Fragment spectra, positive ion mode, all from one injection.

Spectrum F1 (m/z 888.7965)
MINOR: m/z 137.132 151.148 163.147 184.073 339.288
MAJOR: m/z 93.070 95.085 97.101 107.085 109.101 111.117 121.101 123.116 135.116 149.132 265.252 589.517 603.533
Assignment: [M+NH4]+ of TG 53:3, C56H102O6 (rule-based lipid annotation). Sum composition; the individual chains are not resolved. RT = 70.6 min.
Assigned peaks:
  93.070: C7H9+
  95.085: C7H11+
  97.101: C7H13+
  107.085: C8H11+
  109.101: C8H13+
  111.117: C8H15+
  121.101: C9H13+
  123.116: C9H15+
  135.116: C10H15+
  137.132: C10H17+
  149.132: C11H17+
  151.148: C11H19+
  163.147: C12H19+
  265.252: C18H33O+
  339.288: C21H39O3+
  589.517: C38H69O4+
  603.533: C39H71O4+

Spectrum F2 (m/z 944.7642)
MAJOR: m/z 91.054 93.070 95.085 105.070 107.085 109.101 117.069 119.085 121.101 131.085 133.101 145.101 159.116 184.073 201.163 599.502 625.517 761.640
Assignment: [M+NH4]+ of TG 58:10, C61H98O6 (rule-based lipid annotation). RT = 68.7 min.
Assigned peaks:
  91.054: C7H7+
  93.070: C7H9+
  95.085: C7H11+
  105.070: C8H9+
  107.085: C8H11+
  109.101: C8H13+
  117.069: C9H9+
  119.085: C9H11+
  121.101: C9H13+
  131.085: C10H11+
  133.101: C10H13+
  145.101: C11H13+
  159.116: C12H15+
  201.163: C15H21+
  599.502: C39H67O4+
  625.517: C41H69O4+
  761.640: C51H85O4+

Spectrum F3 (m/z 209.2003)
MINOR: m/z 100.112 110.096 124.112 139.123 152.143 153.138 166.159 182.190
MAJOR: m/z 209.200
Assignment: Ion C13H25N2+, likely [M+H]+ of C13H24N2; structure open. Estimated probability 0.82. RT = 76.3 min.
Assigned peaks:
  100.112: C6H14N+
  110.096: C7H12N+ (loss of C6H13N)
  124.112: C8H14N+ (loss of C5H11N)
  139.123: C8H15N2+ (loss of C5H10)
  152.143: C10H18N+ (loss of C3H7N)
  153.138: C9H17N2+ (loss of C4H8)
  166.159: C11H20N+ (loss of C2H5N)
  182.190: C12H24N+ (loss of HCN)
  209.200: C13H25N2+ precursor

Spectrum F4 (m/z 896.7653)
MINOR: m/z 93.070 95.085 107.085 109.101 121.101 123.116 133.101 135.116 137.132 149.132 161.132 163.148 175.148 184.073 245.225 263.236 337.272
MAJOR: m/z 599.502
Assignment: Level 3: TG 54:6 | C57H98O6 | [M+NH4]+. RT = 68.8 min.
Assigned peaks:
  93.070: C7H9+
  95.085: C7H11+
  107.085: C8H11+
  109.101: C8H13+
  121.101: C9H13+
  123.116: C9H15+
  133.101: C10H13+
  135.116: C10H15+
  137.132: C10H17+
  149.132: C11H17+
  161.132: C12H17+
  163.148: C12H19+
  175.148: C13H19+
  245.225: C18H29+
  263.236: C18H31O+
  337.272: C21H37O3+
  599.502: C39H67O4+

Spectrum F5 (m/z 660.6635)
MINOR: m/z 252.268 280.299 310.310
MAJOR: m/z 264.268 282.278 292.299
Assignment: Level 3: Cer 18:1;O2/26:0 | C44H87NO3 | [M+H-H2O]+. RT = 66.7 min.
Assigned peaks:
  252.268: C17H34N+
  264.268: C18H34N+
  282.278: C18H36NO+
  292.299: C20H38N+
  310.310: C20H40NO+

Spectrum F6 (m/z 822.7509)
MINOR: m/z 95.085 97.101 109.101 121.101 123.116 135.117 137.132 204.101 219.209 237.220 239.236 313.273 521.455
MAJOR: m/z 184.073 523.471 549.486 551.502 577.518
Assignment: triacylglycerol; TG 48:1; C51H96O6; [M+NH4]+. Only the total of carbons and double bonds is known. RT = 70.3 min.
Assigned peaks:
  95.085: C7H11+
  97.101: C7H13+
  109.101: C8H13+
  121.101: C9H13+
  123.116: C9H15+
  135.117: C10H15+
  137.132: C10H17+
  204.101: C12H14NO2+
  219.209: C16H27+
  237.220: C16H29O+
  239.236: C16H31O+
  313.273: C19H37O3+
  521.455: C33H61O4+
  523.471: C33H63O4+
  549.486: C35H65O4+
  551.502: C35H67O4+
  577.518: C37H69O4+

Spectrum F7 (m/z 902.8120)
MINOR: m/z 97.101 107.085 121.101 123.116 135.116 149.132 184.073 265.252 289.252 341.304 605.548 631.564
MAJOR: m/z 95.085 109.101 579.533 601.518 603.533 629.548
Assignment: triacylglycerol; TG 54:3; C57H104O6; [M+NH4]+. RT = 71.3 min.
Assigned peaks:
  95.085: C7H11+
  97.101: C7H13+
  107.085: C8H11+
  109.101: C8H13+
  121.101: C9H13+
  123.116: C9H15+
  135.116: C10H15+
  149.132: C11H17+
  265.252: C18H33O+
  289.252: C20H33O+
  341.304: C21H41O3+
  579.533: C37H71O4+
  601.518: C39H69O4+
  603.533: C39H71O4+
  605.548: C39H73O4+
  629.548: C41H73O4+
  631.564: C41H75O4+

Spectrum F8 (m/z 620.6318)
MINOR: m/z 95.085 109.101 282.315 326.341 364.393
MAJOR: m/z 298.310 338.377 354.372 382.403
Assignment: Ion formula C41H82NO2+; adduct and structure open. Estimated probability 0.97. RT = 70.3 min.
Assigned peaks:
  95.085: C7H11+
  109.101: C8H13+
  282.315: C19H40N+
  298.310: C19H40NO+
  326.341: C21H44NO+
  338.377: C23H48N+
  354.372: C23H48NO+
  364.393: C25H50N+
  382.403: C25H52NO+

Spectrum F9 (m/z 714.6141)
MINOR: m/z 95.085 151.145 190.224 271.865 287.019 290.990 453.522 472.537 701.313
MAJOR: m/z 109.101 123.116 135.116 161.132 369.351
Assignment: Lipid: CE 22:6 (C49H76O2, [M+NH4]+). RT = 71.0 min.
Assigned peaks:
  95.085: C7H11+
  109.101: C8H13+
  123.116: C9H15+
  135.116: C10H15+
  161.132: C12H17+
  369.351: C27H45+

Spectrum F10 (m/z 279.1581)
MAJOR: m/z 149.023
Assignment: Ion C16H23O4+, likely [M+H]+ of C16H22O4; structure open. Class: Benzene and substituted derivatives. Estimated probability 0.92. RT = 89.0 min.
Assigned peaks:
  149.023: C8H5O3+
Structure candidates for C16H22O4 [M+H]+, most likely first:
  Diisobutyl phthalate, CC(C)COC(=O)c1ccccc1C(=O)OCC(C)C (30%)
  Dibutyl phthalate, CCCCOC(=O)c1ccccc1C(=O)OCCCC (5%)
  Octyl hydrogen phthalate, CCCCCCCCOC(=O)c1ccccc1C(=O)O (5%)
  not listed (60%)

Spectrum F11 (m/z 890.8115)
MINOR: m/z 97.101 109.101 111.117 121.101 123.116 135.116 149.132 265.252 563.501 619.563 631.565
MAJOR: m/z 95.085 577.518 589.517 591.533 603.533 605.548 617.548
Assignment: Level 3: TG 53:2 | C56H104O6 | [M+NH4]+. Only the total of carbons and double bonds is known. RT = 71.2 min.
Assigned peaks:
  95.085: C7H11+
  97.101: C7H13+
  109.101: C8H13+
  111.117: C8H15+
  121.101: C9H13+
  123.116: C9H15+
  135.116: C10H15+
  149.132: C11H17+
  265.252: C18H33O+
  563.501: C36H67O4+
  577.518: C37H69O4+
  589.517: C38H69O4+
  591.533: C38H71O4+
  603.533: C39H71O4+
  605.548: C39H73O4+
  617.548: C40H73O4+
  619.563: C40H75O4+
  631.565: C41H75O4+

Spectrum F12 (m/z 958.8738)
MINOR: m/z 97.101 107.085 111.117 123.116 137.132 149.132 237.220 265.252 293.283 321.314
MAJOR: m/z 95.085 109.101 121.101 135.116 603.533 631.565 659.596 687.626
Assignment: triacylglycerol; TG 58:3; C61H112O6; [M+NH4]+. RT = 72.2 min.
Assigned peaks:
  95.085: C7H11+
  97.101: C7H13+
  107.085: C8H11+
  109.101: C8H13+
  111.117: C8H15+
  121.101: C9H13+
  123.116: C9H15+
  135.116: C10H15+
  137.132: C10H17+
  149.132: C11H17+
  237.220: C16H29O+
  265.252: C18H33O+
  293.283: C20H37O+
  321.314: C22H41O+
  603.533: C39H71O4+
  631.565: C41H75O4+
  659.596: C43H79O4+
  687.626: C45H83O4+

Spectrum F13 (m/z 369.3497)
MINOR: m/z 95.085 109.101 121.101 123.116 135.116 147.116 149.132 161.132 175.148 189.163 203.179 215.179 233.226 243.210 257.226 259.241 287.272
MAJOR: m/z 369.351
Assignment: Ion formula C27H45+; adduct and structure open. Class: Steroids and steroid derivatives. Estimated probability 1.00. RT = 71.7 min.
Assigned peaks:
  95.085: C7H11+
  109.101: C8H13+
  121.101: C9H13+
  123.116: C9H15+
  135.116: C10H15+
  147.116: C11H15+
  149.132: C11H17+
  161.132: C12H17+
  175.148: C13H19+
  189.163: C14H21+
  203.179: C15H23+
  215.179: C16H23+
  233.226: C17H29+
  243.210: C18H27+
  257.226: C19H29+
  259.241: C19H31+
  287.272: C21H35+ (loss of C6H10)
  369.351: C27H45+ precursor

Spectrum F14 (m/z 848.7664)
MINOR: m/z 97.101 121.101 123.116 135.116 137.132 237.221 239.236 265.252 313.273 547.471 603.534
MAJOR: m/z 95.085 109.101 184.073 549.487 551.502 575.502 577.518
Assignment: Lipid: TG 50:2 (C53H98O6, [M+NH4]+). RT = 70.5 min.
Assigned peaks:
  95.085: C7H11+
  97.101: C7H13+
  109.101: C8H13+
  121.101: C9H13+
  123.116: C9H15+
  135.116: C10H15+
  137.132: C10H17+
  237.221: C16H29O+
  239.236: C16H31O+
  265.252: C18H33O+
  313.273: C19H37O3+
  547.471: C35H63O4+
  549.487: C35H65O4+
  551.502: C35H67O4+
  575.502: C37H67O4+
  577.518: C37H69O4+
  603.534: C39H71O4+

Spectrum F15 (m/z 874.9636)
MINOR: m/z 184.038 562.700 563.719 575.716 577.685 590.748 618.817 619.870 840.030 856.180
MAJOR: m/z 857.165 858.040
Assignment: Unassigned. RT = 73.8 min

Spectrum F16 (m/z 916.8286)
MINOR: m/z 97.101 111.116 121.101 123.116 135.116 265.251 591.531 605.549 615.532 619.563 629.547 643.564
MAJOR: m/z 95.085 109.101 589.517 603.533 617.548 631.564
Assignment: [M+NH4]+ of TG 55:3, C58H106O6 (rule-based lipid annotation). RT = 71.3 min.
Assigned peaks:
  95.085: C7H11+
  97.101: C7H13+
  109.101: C8H13+
  111.116: C8H15+
  121.101: C9H13+
  123.116: C9H15+
  135.116: C10H15+
  265.251: C18H33O+
  589.517: C38H69O4+
  591.531: C38H71O4+
  603.533: C39H71O4+
  605.549: C39H73O4+
  615.532: C40H71O4+
  617.548: C40H73O4+
  619.563: C40H75O4+
  629.547: C41H73O4+
  631.564: C41H75O4+
  643.564: C42H75O4+

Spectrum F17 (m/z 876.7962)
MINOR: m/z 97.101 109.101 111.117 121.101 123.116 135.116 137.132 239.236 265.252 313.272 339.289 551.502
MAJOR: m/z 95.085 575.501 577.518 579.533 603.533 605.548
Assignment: Lipid: TG 52:2 (C55H102O6, [M+NH4]+). RT = 71.1 min.
Assigned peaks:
  95.085: C7H11+
  97.101: C7H13+
  109.101: C8H13+
  111.117: C8H15+
  121.101: C9H13+
  123.116: C9H15+
  135.116: C10H15+
  137.132: C10H17+
  239.236: C16H31O+
  265.252: C18H33O+
  313.272: C19H37O3+
  339.289: C21H39O3+
  551.502: C35H67O4+
  575.501: C37H67O4+
  577.518: C37H69O4+
  579.533: C37H71O4+
  603.533: C39H71O4+
  605.548: C39H73O4+

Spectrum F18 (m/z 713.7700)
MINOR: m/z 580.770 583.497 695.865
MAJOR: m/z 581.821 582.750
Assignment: Unknown. RT = 69.5 min

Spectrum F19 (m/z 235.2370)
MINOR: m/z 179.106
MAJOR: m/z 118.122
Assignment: Ion formula C12H31N2O2+; adduct and structure open. Estimated probability 0.97. RT = 77.2 min.
Assigned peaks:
  118.122: C6H16NO+

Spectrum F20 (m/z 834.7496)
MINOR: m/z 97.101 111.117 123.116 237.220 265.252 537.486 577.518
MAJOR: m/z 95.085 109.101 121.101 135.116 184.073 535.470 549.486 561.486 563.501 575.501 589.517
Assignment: Lipid: TG 49:2 (C52H96O6, [M+NH4]+). RT = 69.7 min.
Assigned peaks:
  95.085: C7H11+
  97.101: C7H13+
  109.101: C8H13+
  111.117: C8H15+
  121.101: C9H13+
  123.116: C9H15+
  135.116: C10H15+
  237.220: C16H29O+
  265.252: C18H33O+
  535.470: C34H63O4+
  537.486: C34H65O4+
  549.486: C35H65O4+
  561.486: C36H65O4+
  563.501: C36H67O4+
  575.501: C37H67O4+
  577.518: C37H69O4+
  589.517: C38H69O4+

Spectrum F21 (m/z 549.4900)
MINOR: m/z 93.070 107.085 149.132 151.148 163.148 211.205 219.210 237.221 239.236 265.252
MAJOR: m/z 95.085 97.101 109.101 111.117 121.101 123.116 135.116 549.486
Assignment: Ion C35H65O4+, likely [M+H-H2O]+ of C35H66O5; structure open. Class: Glycerolipids. Estimated probability 0.92. RT = 70.1 min.
Assigned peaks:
  93.070: C7H9+
  95.085: C7H11+
  97.101: C7H13+
  107.085: C8H11+
  109.101: C8H13+
  111.117: C8H15+
  121.101: C9H13+
  123.116: C9H15+
  135.116: C10H15+
  149.132: C11H17+
  151.148: C11H19+
  163.148: C12H19+
  211.205: C14H27O+
  219.210: C16H27+
  237.221: C16H29O+
  239.236: C16H31O+
  265.252: C18H33O+
  549.486: C35H65O4+ precursor

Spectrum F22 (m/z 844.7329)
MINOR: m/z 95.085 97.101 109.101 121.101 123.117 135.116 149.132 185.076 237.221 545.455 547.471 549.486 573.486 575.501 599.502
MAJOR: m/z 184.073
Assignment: [M+NH4]+ of TG 50:4, C53H94O6; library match, given at the level the spectrum supports. (triacylglycerol). RT = 68.6 min.
Assigned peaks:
  95.085: C7H11+
  97.101: C7H13+
  109.101: C8H13+
  121.101: C9H13+
  123.117: C9H15+
  135.116: C10H15+
  149.132: C11H17+
  184.073: C9H12O4+•
  237.221: C16H29O+
  545.455: C35H61O4+
  547.471: C35H63O4+
  549.486: C35H65O4+
  573.486: C37H65O4+
  575.501: C37H67O4+
  599.502: C39H67O4+

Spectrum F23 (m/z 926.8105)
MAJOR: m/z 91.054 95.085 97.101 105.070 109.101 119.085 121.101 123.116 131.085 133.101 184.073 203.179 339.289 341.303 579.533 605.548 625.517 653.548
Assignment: [M+NH4]+ of TG 56:5, C59H104O6 (rule-based lipid annotation). RT = 71.0 min.
Assigned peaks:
  91.054: C7H7+
  95.085: C7H11+
  97.101: C7H13+
  105.070: C8H9+
  109.101: C8H13+
  119.085: C9H11+
  121.101: C9H13+
  123.116: C9H15+
  131.085: C10H11+
  133.101: C10H13+
  203.179: C15H23+
  339.289: C21H39O3+
  341.303: C21H41O3+
  579.533: C37H71O4+
  605.548: C39H73O4+
  625.517: C41H69O4+
  653.548: C43H73O4+

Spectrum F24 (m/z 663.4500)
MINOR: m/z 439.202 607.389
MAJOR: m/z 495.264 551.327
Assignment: Level 2: Tris(2,4-di-tert-butylphenyl)phosphate | C42H63O4P | [M+H]+ | CC(C)(C)c1ccc(OP(=O)(Oc2ccc(C(C)(C)C)cc2C(C)(C)C)Oc2ccc(C(C)(C)C)cc2C(C)(C)C)c(C(C)(C)C)c1. Compound class: Organic acids and derivatives / Organic phosphoric acids and derivatives. RT = 78.7 min.
Assigned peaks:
  439.202: C26H32O4P+
  495.264: C30H40O4P+
  551.327: C34H48O4P+
  607.389: C38H56O4P+ (loss of C4H8)

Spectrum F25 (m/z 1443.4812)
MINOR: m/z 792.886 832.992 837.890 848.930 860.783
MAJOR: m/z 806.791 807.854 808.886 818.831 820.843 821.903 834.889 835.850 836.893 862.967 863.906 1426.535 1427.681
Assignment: Unassigned. RT = 73.7 min

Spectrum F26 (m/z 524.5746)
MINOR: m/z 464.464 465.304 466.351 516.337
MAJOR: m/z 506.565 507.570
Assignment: Ion formula C35H74NO+; adduct and structure open. Estimated probability 0.97. RT = 79.6 min.
Assigned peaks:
  506.565: C35H72N+ (loss of H2O)
Structure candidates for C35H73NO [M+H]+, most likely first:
  18-(heptadecylamino)octadecan-7-ol, CCCCCCCCCCCCCCCCCNCCCCCCCCCCCC(O)CCCCCC (20%)
  N-heptadecyl-N-octadecylhydroxylamine, CCCCCCCCCCCCCCCCCCN(O)CCCCCCCCCCCCCCCCC (3%)
  not listed (77%)

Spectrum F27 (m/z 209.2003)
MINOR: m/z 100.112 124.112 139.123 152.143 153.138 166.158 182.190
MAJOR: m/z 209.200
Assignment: Ion C13H25N2+, likely [M+H]+ of C13H24N2; structure open. Estimated probability 0.82. RT = 75.3 min.
Assigned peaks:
  100.112: C6H14N+
  124.112: C8H14N+ (loss of C5H11N)
  139.123: C8H15N2+ (loss of C5H10)
  152.143: C10H18N+ (loss of C3H7N)
  153.138: C9H17N2+ (loss of C4H8)
  166.158: C11H20N+ (loss of C2H5N)
  182.190: C12H24N+ (loss of HCN)
  209.200: C13H25N2+ precursor

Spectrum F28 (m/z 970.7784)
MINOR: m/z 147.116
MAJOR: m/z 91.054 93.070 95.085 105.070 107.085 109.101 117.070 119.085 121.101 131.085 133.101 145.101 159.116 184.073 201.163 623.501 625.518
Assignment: Lipid: TG 60:11 (C63H100O6, [M+NH4]+). Sum composition; the individual chains are not resolved. RT = 68.9 min.
Assigned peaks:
  91.054: C7H7+
  93.070: C7H9+
  95.085: C7H11+
  105.070: C8H9+
  107.085: C8H11+
  109.101: C8H13+
  117.070: C9H9+
  119.085: C9H11+
  121.101: C9H13+
  131.085: C10H11+
  133.101: C10H13+
  145.101: C11H13+
  147.116: C11H15+
  159.116: C12H15+
  201.163: C15H21+
  623.501: C41H67O4+
  625.518: C41H69O4+

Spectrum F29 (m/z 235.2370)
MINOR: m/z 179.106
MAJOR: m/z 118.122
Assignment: Ion formula C12H31N2O2+; adduct and structure open. Estimated probability 0.97. RT = 79.1 min.
Assigned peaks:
  118.122: C6H16NO+

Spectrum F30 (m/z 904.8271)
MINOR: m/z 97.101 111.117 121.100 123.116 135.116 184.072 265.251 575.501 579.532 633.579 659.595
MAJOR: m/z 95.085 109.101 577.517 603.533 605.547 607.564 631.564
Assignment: Level 3: TG 54:2 | C57H106O6 | [M+NH4]+. RT = 71.9 min.
Assigned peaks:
  95.085: C7H11+
  97.101: C7H13+
  109.101: C8H13+
  111.117: C8H15+
  121.100: C9H13+
  123.116: C9H15+
  135.116: C10H15+
  265.251: C18H33O+
  575.501: C37H67O4+
  577.517: C37H69O4+
  579.532: C37H71O4+
  603.533: C39H71O4+
  605.547: C39H73O4+
  607.564: C39H75O4+
  631.564: C41H75O4+
  633.579: C41H77O4+
  659.595: C43H79O4+

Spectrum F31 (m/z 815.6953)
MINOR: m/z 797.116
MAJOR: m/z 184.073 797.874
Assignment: Fragments are those of a sphingomyelin. Mass fits SM 42:1;O2, C47H95N2O6P, as [M+H]+. RT = 68.2 min.
Assigned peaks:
  184.073: C5H15NO4P+

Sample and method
Sample origin: Homo sapiens
MS platform: LTQ Orbitrap Velos
Material: primary lung fibroblasts
Treatment: mock infection (control)
Time: 36 h
Method: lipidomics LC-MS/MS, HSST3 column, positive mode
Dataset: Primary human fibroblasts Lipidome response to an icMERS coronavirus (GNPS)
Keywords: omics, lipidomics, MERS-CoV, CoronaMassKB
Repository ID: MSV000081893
